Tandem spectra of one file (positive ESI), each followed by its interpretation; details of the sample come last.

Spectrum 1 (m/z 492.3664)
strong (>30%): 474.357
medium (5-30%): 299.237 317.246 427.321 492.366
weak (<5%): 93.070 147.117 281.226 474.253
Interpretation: Composition C29H50NO5+; not identified further. Elutes at 254 s.
Fragment ions: m/z 492.366 precursor | m/z 474.357 C29H48NO4+ | m/z 427.321 C28H43O3+ | m/z 317.246 C21H33O2+ | m/z 299.237 C21H31O+

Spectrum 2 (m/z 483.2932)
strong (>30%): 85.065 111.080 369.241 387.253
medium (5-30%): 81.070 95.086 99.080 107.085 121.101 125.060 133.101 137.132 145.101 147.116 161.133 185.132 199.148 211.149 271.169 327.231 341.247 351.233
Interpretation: Composition C26H43O8+; not identified further. Elutes at 251 s.
Fragment ions: m/z 387.253 C24H35O4+ | m/z 351.233 C24H31O2+ | m/z 341.247 C23H33O2+ | m/z 211.149 C16H19+ | m/z 199.148 C15H19+ | m/z 185.132 C14H17+ | m/z 161.133 C12H17+ | m/z 147.116 C11H15+ | m/z 145.101 C11H13+ | m/z 137.132 C10H17+ | m/z 133.101 C10H13+ | m/z 125.060 C7H9O2+ | m/z 121.101 C9H13+ | m/z 111.080 C7H11O+ | m/z 107.085 C8H11+ | m/z 99.080 C6H11O+ | m/z 95.086 C7H11+ | m/z 85.065 C5H9O+ | m/z 81.070 C6H9+

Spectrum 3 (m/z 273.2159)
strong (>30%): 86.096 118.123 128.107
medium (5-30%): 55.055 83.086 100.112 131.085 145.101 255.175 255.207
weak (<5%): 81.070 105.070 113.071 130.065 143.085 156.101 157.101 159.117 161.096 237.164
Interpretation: C14H29N2O3+; most likely C14H28N2O3 as [M+H]+. No structure assigned. Elutes at 249 s.
Fragment ions: m/z 255.207 C14H27N2O2+ | m/z 159.117 C12H15+ | m/z 156.101 C8H14NO2+ | m/z 145.101 C11H13+ | m/z 131.085 C10H11+ | m/z 128.107 C7H14NO+ | m/z 118.123 C6H16NO+ | m/z 100.112 C6H14N+ | m/z 86.096 C5H12N+ | m/z 83.086 C6H11+ | m/z 55.055 C4H7+

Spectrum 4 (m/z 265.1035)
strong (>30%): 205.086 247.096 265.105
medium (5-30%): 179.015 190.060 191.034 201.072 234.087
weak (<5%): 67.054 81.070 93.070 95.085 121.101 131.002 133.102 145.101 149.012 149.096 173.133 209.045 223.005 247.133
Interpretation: C12H18NaO5+; most likely C12H18O5 as [M+Na]+. No structure assigned. Elutes at 250 s.
Fragment ions: m/z 265.105 precursor | m/z 234.087 C11H15NaO4+• | m/z 205.086 C12H13O3+ | m/z 190.060 C9H11NaO3+• | m/z 95.085 C7H11+

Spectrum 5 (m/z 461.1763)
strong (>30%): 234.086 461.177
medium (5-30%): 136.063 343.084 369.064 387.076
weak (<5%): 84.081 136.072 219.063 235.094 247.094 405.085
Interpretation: Unknown. Elutes at 230 s.

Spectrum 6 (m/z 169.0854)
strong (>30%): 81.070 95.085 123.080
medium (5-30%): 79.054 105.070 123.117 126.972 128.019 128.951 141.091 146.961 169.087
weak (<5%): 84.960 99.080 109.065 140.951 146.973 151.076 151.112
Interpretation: Composition C9H13O3+; not identified further. Elutes at 226 s.
Fragment ions: m/z 169.087 precursor | m/z 141.091 C8H13O2+ | m/z 123.080 C8H11O+ | m/z 109.065 C7H9O+ | m/z 105.070 C8H9+ | m/z 99.080 C6H11O+ | m/z 95.085 C7H11+ | m/z 81.070 C6H9+ | m/z 79.054 C6H7+

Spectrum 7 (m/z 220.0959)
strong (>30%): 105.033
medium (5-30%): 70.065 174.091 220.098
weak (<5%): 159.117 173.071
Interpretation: Composition C12H14NO3+; not identified further. Class: Carboxylic acids and derivatives. Elutes at 228 s.
Fragment ions: m/z 220.098 precursor | m/z 174.091 C11H12NO+ | m/z 105.033 C7H5O+ | m/z 70.065 C4H8N+

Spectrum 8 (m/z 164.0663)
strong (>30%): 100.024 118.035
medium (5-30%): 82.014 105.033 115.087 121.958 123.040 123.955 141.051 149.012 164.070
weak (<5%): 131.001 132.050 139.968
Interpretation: No confident match or formula. Elutes at 228 s.

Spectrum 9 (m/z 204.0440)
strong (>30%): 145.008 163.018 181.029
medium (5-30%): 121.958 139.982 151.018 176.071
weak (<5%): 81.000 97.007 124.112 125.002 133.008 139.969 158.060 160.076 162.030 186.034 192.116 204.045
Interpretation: Unknown. Elutes at 229 s.

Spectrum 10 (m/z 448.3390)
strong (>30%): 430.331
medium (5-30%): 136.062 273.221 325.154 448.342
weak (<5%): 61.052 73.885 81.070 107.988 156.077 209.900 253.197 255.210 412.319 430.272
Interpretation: Composition C27H46NO4+; not identified further. Elutes at 241 s.
Fragment ions: m/z 448.342 precursor | m/z 430.331 C27H44NO3+ | m/z 273.221 C19H29O+

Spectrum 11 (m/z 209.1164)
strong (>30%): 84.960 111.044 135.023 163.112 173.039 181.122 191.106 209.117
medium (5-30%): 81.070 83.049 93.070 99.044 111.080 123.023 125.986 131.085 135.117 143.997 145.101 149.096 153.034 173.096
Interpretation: Composition C12H17O3+; not identified further. Possibly formed in the source. Elutes at 248 s.
Fragment ions: m/z 209.117 precursor | m/z 191.106 C12H15O2+ | m/z 181.122 C11H17O2+ | m/z 173.096 C12H13O+ | m/z 163.112 C11H15O+ | m/z 149.096 C10H13O+ | m/z 145.101 C11H13+ | m/z 135.117 C10H15+ | m/z 131.085 C10H11+ | m/z 111.080 C7H11O+ | m/z 111.044 C6H7O2+ | m/z 99.044 C5H7O2+ | m/z 93.070 C7H9+ | m/z 83.049 C5H7O+ | m/z 81.070 C6H9+

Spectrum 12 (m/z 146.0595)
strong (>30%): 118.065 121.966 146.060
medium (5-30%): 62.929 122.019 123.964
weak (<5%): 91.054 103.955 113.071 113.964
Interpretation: Composition C9H8NO+; not identified further. Elutes at 239 s.
Fragment ions: m/z 146.060 precursor | m/z 118.065 C8H8N+

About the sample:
Source: Gorilla gorilla
Acquired on: Q Exactive
Preparation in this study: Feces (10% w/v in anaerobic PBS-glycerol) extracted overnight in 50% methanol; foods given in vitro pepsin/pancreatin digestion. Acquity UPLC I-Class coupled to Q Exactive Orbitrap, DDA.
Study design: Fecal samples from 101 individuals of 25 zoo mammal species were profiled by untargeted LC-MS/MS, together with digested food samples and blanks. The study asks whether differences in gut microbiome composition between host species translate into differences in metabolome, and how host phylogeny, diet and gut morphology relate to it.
Method: LC-MS/MS, Q Exactive, DDA
Extract: 50% methanol
Material: feces
Title: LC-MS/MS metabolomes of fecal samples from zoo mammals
Keywords: Feces
